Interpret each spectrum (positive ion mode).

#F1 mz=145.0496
++ [5-30%]: 127.039 [C6H7O3+ (loss of H2O)] 117.070 109.029 [C6H5O2+ (loss of 2 H2O)] 99.080 97.028 [C5H5O2+ (loss of CH4O2)] 89.060 [C4H9O2+ (loss of C2O2)] 85.065 83.050 [C5H7O+ (loss of CH2O3)] 69.070 69.034 [C4H5O+ (loss of C2H4O3)] 57.034 [C3H5O+ (loss of C3H4O3)] 55.055 [C4H7+ (loss of C2H2O4)] 53.039 [C4H5+ (loss of C2H4O4)]
+++ [>30%]: 145.049 [precursor] 99.044 [C5H7O2+ (loss of CH2O2)] 85.029 [C4H5O2+ (loss of C2H4O2)] 81.034 [C5H5O+ (loss of CH2O2 + H2O)] 71.050 [C4H7O+ (loss of C2H2O3)]
ID: The ion is C6H9O4+. RT 0.1 min.

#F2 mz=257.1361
+ [<5%]: 239.127 193.139 107.085 [C8H11+] 97.065 [C6H9O+]
++ [5-30%]: 221.153 221.117 179.107 [C11H15O2+ (loss of H7NaO3)] 123.117 [C9H15+] 123.080 111.080 [C7H11O+] 109.065 [C7H9O+] 102.091 99.044 [C5H7O2+] 95.086 [C7H11+] 95.049 [C6H7O+] 85.065 [C5H9O+] 81.070 [C6H9+]
+++ [>30%]: 257.136 [precursor]
ID: Ion C11H22NaO5+, likely [M+Na]+ of C11H22O5; structure open. Another ion of the same compound would help confirm this. RT 2.3 min.

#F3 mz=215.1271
++ [5-30%]: 197.117 [C11H17O3+ (loss of H2O)] 179.107 [C11H15O2+ (loss of 2 H2O)] 169.122 [C10H17O2+ (loss of CH2O2)] 161.096 [C11H13O+ (loss of 3 H2O)] 151.076 123.117 [C9H15+ (loss of C2H4O4)] 123.080 107.086 [C8H11+] 105.070 [C8H9+] 95.085 [C7H11+] 93.070 [C7H9+] 91.054 [C7H7+] 81.070 [C6H9+] 67.055 [C5H7+]
+++ [>30%]: 215.127 [precursor] 151.112 [C10H15O+ (loss of CH2O2 + H2O)] 133.101 109.101 [C8H13+]
ID: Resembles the [M+H]+ spectrum of Dodecanedioic acid (O=C(O)CCCCCCCCCCC(=O)O, m/z 231.1591); the precursor differs by -CH4. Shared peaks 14, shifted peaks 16. Likely C11H18O4, observed as [M+H]+. The scaffold is a hypothesis. RT 2.7 min.

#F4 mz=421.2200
++ [5-30%]: 403.282 189.112 [C9H17O4+] 141.091 [C8H13O2+] 137.096 [C9H13O+] 125.096 123.080 123.042 [C5H8NaO2+] 121.101 119.086 [C9H11+] 109.101 [C8H13+] 107.086 [C8H11+] 99.044 [C5H7O2+] 95.086 [C7H11+] 93.070 [C7H9+] 81.070 [C6H9+]
+++ [>30%]: 421.219 [precursor] 233.115 [C12H18NaO3+] 211.094 [C9H16NaO4+]
ID: Ion C21H34NaO7+, likely [M+Na]+ of C21H34O7; structure open. RT 4.3 min.

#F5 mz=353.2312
+ [<5%]: 159.117 [C12H15+] 135.117 [C10H15+]
++ [5-30%]: 335.220 [C20H31O4+ (loss of H2O)] 317.211 [C20H29O3+ (loss of 2 H2O)] 151.112 [C10H15O+] 149.133 [C11H17+] 147.117 [C11H15+] 133.101 121.101 119.086 [C9H11+] 111.081 [C7H11O+] 109.101 [C8H13+] 107.086 [C8H11+] 99.044 [C5H7O2+] 95.086 [C7H11+] 93.070 [C7H9+] 81.070 [C6H9+]
+++ [>30%]: 353.231 [precursor]
ID: The ion is C20H33O5+. RT 4.5 min.

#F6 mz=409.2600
+ [<5%]: 119.086 [C9H11+] 105.070 [C8H9+]
++ [5-30%]: 149.097 [C10H13O+] 147.117 [C11H15+] 145.102 [C11H13+] 133.102 125.096 123.080 121.101 109.101 [C8H13+] 109.065 [C7H9O+] 107.085 [C8H11+] 99.044 [C5H7O2+] 95.086 [C7H11+] 93.070 [C7H9+] 85.065 [C5H9O+] 81.070 [C6H9+]
+++ [>30%]: 409.258 [precursor]
ID: C23H37O6+ fits the precursor and fragments; [M+H]+ of C23H36O6. Structure not assigned. RT 4.6 min.

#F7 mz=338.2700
+ [<5%]: 163.112 [C11H15O+] 127.112 [C8H15O+] 111.081 [C7H11O+]
++ [5-30%]: 155.107 [C9H15O2+] 151.112 [C10H15O+] 133.101 125.096 121.101 119.085 [C9H11+] 109.101 [C8H13+] 109.065 [C7H9O+] 107.086 [C8H11+] 99.080 [C6H11O+] 95.086 [C7H11+] 93.070 [C7H9+] 81.070 [C6H9+] 69.070 [C5H9+]
+++ [>30%]: 338.267 [precursor]
ID: Ion C20H36NO3+, likely [M+NH4]+ of C20H32O3; structure open. RT 4.6 min.
Chance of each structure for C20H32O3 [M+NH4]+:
  12,15-Epoxy-13,14-dimethyloctadeca-12,14,16-trienoic acid, CC=Cc1oc(CCCCCCCCCCC(=O)O)c(C)c1C, p=4%
  CC1(O)CC23CCC4C(C)(C(=O)O)CCCC4(C)C2CCC1C3, p=4%
  CC1=CC(=O)CC2C1(C)CCC(C)C2(C)CCC(C)CC(=O)O, p=4%
  none of these, p=88%

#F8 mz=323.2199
+++ [>30%]: 307.190 289.215 289.179 193.123 [C12H17O2+] 163.112 [C11H15O+] 151.076 [C9H11O2+] 147.117 [C11H15+] 145.101 [C11H13+] 123.080 121.101 109.101 [C8H13+] 107.086 [C8H11+] 99.044 [C5H7O2+] 95.085 [C7H11+] 93.070 [C7H9+] 81.070 [C6H9+] 71.086 59.050
ID: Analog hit: FA 18:3;O2 | [M+H-H2O]+ | delta +30.0106 | +CH2O. 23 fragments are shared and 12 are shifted. That gives C19H31O4+. The scaffold is a hypothesis. RT 4.7 min.

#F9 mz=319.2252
++ [5-30%]: 301.216 [C20H29O2+ (loss of H2O)] 301.178 273.221 147.117 [C11H15+] 145.101 [C11H13+] 135.117 [C10H15+] 133.101 125.096 123.117 [C9H15+] 121.101 113.060 109.101 [C8H13+] 107.086 [C8H11+] 95.086 [C7H11+] 93.070 [C7H9+] 81.070 [C6H9+] 69.070 [C5H9+]
+++ [>30%]: 319.225 [precursor]
ID: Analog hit: FA 18:3;O2 | [M+H-H2O]+ | delta +26.0157 | +C2H2. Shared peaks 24, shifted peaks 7. Ion formula C20H31O3+. The formula is firmer than the structure. RT 4.7 min.

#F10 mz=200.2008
+ [<5%]: 159.117 128.951 109.101 [C8H13+ (loss of C4H13NO)] 107.086 [C8H11+ (loss of C4H15NO)] 100.076 [C5H10NO+] 97.101 [C7H13+] 83.086 [C6H11+] 81.070 [C6H9+] 74.060 [C3H8NO+] 71.086 [C5H11+] 69.070 [C5H9+]
++ [5-30%]: 145.101 102.091 [C5H12NO+ (loss of C7H14)] 95.086 [C7H11+] 88.076 [C4H10NO+] 74.097 [C4H12N+] 57.070 [C4H9+]
+++ [>30%]: 200.201 [precursor]
ID: Ion C12H26NO+, likely [M+H]+ of C12H25NO; structure open. Likely class: Fatty Acyls. RT 5.1 min.
Chance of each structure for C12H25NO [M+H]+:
  Dodecanamide, CCCCCCCCCCCC(N)=O, p=38%
  N,N-Dimethyldecanamide, CCCCCCCCCC(=O)N(C)C, p=6%
  none of these, p=56%

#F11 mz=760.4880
++ [5-30%]: 415.234 397.223 293.211 [C18H29O3+] 245.138 [C12H21O5+] 123.080 109.101 [C8H13+] 107.085 [C8H11+] 95.086 [C7H11+] 93.070 [C7H9+] 83.086 [C6H11+] 81.070 [C6H9+] 67.055 [C5H7+] 55.055 [C4H7+]
+++ [>30%]: 227.128 [C12H19O4+] 189.112 [C9H17O4+] 184.073 [C5H15NO4P+] 125.096 97.101 [C7H13+]
ID: Formula only (level 4): ion C43H71NO8P+; adduct uncertain. RT 5.1 min.

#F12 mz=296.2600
+++ [>30%]: 279.232 [C18H31O2+ (loss of NH3)] 277.216 219.211 [C16H27+ (loss of C2H7NO2)] 141.127 [C9H17O+] 135.117 [C10H15+] 123.117 [C9H15+] 121.101 109.101 [C8H13+] 107.086 [C8H11+] 97.101 [C7H13+] 95.086 [C7H11+] 93.070 [C7H9+] 83.086 [C6H11+] 81.070 [C6H9+] 71.086 [C5H11+] 69.070 [C5H9+] 67.055 [C5H7+] 57.070 [C4H9+]
ID: The ion is C18H34NO2+. RT 5.2 min.

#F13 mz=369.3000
++ [5-30%]: 352.293 147.117 [C11H15+] 135.117 [C10H15+] 123.117 [C9H15+] 121.101 109.101 [C8H13+] 107.086 [C8H11+] 97.101 [C7H13+] 93.070 [C7H9+] 83.086 [C6H11+] 71.086 [C5H11+] 69.070 [C5H9+] 67.055 [C5H7+] 57.070 [C4H9+]
+++ [>30%]: 351.290 [C22H39O3+ (loss of H2O)] 333.279 [C22H37O2+ (loss of 2 H2O)] 95.086 [C7H11+] 81.070 [C6H9+]
ID: The ion is C22H41O4+. RT 5.5 min.

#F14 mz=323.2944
+++ [>30%]: 323.295 [precursor] 305.247 135.117 [C10H15+] 133.101 123.117 [C9H15+] 121.101 119.086 [C9H11+] 109.101 [C8H13+] 107.086 [C8H11+] 97.101 [C7H13+] 95.086 [C7H11+] 85.101 [C6H13+] 83.086 [C6H11+] 81.070 [C6H9+] 71.086 [C5H11+] 69.070 [C5H9+] 67.055 [C5H7+] 57.070 [C4H9+]
ID: The ion is C21H39O2+. RT 5.5 min.

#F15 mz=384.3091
+++ [>30%]: 367.284 [C22H39O4+ (loss of NH3)] 349.270 331.263 [C22H35O2+ (loss of 2 H2O + NH3)] 303.268 [C21H35O+ (loss of CH7NO3)] 123.117 [C9H15+] 121.101 109.101 [C8H13+] 107.086 [C8H11+] 97.101 [C7H13+] 95.086 [C7H11+] 93.070 [C7H9+] 91.054 [C7H7+] 83.086 [C6H11+] 81.070 [C6H9+] 71.086 [C5H11+] 69.070 [C5H9+] 67.055 [C5H7+] 57.070 [C4H9+]
ID: Ion C22H42NO4+, likely [M+NH4]+ of C22H38O4; structure open. RT 5.6 min.

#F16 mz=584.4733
+ [<5%]: 111.081 [C7H11O+] 109.101 [C8H13+] 69.070 [C5H9+]
++ [5-30%]: 447.347 371.228 [C16H35O9+] 177.112 [C8H17O4+] 97.101 [C7H13+] 95.086 [C7H11+] 87.044 [C4H7O2+] 85.101 [C6H13+] 83.086 [C6H11+] 81.070 [C6H9+] 73.065 [C4H9O+] 71.086 [C5H11+] 57.070 [C4H9+]
+++ [>30%]: 133.086 89.060 [C4H9O2+]
ID: Ion C30H66NO9+, likely [M+NH4]+ of C30H62O9; structure open. Likely class: Organooxygen compounds. RT 5.7 min.
Chance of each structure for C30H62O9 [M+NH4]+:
  CCCCCCCCCCCCCCOCCOCCOCCOCCOCCOCCOCCOCCO, p=50%
  none of these, p=50%

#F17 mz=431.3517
++ [5-30%]: 367.337 163.148 [C12H19+] 93.070 [C7H9+]
+++ [>30%]: 431.350 [precursor] 413.340 [C28H45O2+ (loss of H2O)] 275.272 147.117 [C11H15+] 135.117 [C10H15+] 123.117 [C9H15+] 119.086 [C9H11+] 109.101 [C8H13+] 107.086 [C8H11+] 95.086 [C7H11+] 83.086 [C6H11+] 81.070 [C6H9+] 71.086 [C5H11+] 69.070 [C5H9+] 57.070 [C4H9+]
ID: Level 3: related to the [M+H-H2O]+ ion of cholestan-6-oxo-3,5-diol (LMST01010126), CC(C)CCCC(C)C1CCC2C3CC(=O)C4(O)CC(O)CCC4(C)C3CCC12C, with +CH2O (+30.0106 Da). 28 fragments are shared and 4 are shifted. That gives C28H47O3+. The formula is firmer than the structure. RT 6.0 min.

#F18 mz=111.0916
+ [<5%]: 95.060 [C5H7N2+ (loss of CH4)] 94.065 [C6H8N+ (loss of NH3)] 93.045 85.076 [C4H9N2+ (loss of C2H2)] 82.053 56.050 [C3H6N+ (loss of C3H5N)]
++ [5-30%]: 97.010 88.004 87.004 83.061 [C4H7N2+ (loss of C2H4)] 71.061 [C3H7N2+ (loss of C3H4)] 70.065 [C4H8N+ (loss of C2H3N)] 70.029 69.045 [C3H5N2+ (loss of C3H6)] 68.050 [C4H6N+ (loss of C2H5N)]
+++ [>30%]: 111.092 [precursor]
ID: The ion is C6H11N2+. RT 6.0 min.

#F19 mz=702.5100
++ [5-30%]: 497.383 67.055 [C5H7+]
+++ [>30%]: 561.486 [C36H65O4+] 401.218 383.206 227.128 [C12H19O4+] 213.112 [C11H17O4+] 189.112 [C9H17O4+] 184.074 [C5H15NO4P+] 175.097 [C8H15O4+] 125.096 109.101 [C8H13+] 97.101 [C7H13+] 95.086 [C7H11+] 83.086 [C6H11+] 81.070 [C6H9+] 73.065 [C4H9O+] 59.050 [C3H7O+]
ID: Level 4: C38H73NO8P+. RT 6.0 min.

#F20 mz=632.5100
++ [5-30%]: 85.101 [C6H13+] 71.086 [C5H11+]
+++ [>30%]: 455.373 [C27H51O5+] 359.243 [C19H35O6+] 313.273 [C19H37O3+] 265.272 264.269 [C18H34N+] 217.143 [C11H21O4+] 143.107 [C8H15O2+] 125.096 109.101 [C8H13+] 107.086 [C8H11+] 97.101 [C7H13+] 95.086 [C7H11+] 83.086 [C6H11+] 81.070 [C6H9+] 57.070 [C4H9+] 55.055 [C4H7+]
ID: The ion is C35H70NO8+. RT 6.0 min.

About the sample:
Sample origin: Homo sapiens
Instrument: Q Exactive
Study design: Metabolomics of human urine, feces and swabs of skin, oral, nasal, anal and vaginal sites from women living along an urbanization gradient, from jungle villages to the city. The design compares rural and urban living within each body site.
Method: C18 positive ESI, Q Exactive
Material: anal region
Extract: ethanol-water (9:1)
Clinical group: healthy
Study: Amerindians UrbanizationGradient
